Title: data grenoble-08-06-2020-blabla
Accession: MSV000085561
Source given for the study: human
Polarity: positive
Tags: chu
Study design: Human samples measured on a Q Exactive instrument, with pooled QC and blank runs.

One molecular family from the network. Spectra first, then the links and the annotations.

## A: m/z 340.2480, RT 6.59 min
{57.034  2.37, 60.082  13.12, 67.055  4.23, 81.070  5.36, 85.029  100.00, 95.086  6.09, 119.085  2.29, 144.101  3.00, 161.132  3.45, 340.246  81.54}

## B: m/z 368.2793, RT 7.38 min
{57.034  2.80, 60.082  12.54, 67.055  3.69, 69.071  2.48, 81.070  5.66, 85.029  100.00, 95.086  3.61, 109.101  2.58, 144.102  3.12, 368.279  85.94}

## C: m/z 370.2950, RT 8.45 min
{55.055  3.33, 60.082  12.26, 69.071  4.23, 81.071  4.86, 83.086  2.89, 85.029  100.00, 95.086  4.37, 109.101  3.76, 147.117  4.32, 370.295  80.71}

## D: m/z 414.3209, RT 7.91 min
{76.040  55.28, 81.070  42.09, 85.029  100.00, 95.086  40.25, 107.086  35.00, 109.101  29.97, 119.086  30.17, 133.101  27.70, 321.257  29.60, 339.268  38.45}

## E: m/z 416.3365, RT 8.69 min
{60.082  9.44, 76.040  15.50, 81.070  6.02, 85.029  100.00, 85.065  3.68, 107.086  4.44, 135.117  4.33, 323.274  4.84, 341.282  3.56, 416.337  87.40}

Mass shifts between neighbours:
B vs A: delta m/z 28.031, +C2H4
C vs B: delta m/z 2.016, +H2
E vs B: delta m/z 48.057, +C2H8O
E vs D: delta m/z 2.016, +H2

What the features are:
B: [M+H]+ of CAR 14:2, C21H37NO4 (rule-based lipid annotation).
A: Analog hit: CAR 12:0 | [M]+ | delta -4.0313 | -H4. Ion formula C19H34NO4+. Likely change: four fewer hydrogens (two more double bonds or rings). The formula is firmer than the structure.
C: CAR 14:1, C21H39NO4, [M+H]+; acylcarnitine by its class-specific fragments.
E: CAR 16:0;O, C23H45NO5, [M+H]+; acylcarnitine by its class-specific fragments.
D: [M+H]+ of CAR 16:1;O, C23H43NO5 (rule-based lipid annotation).
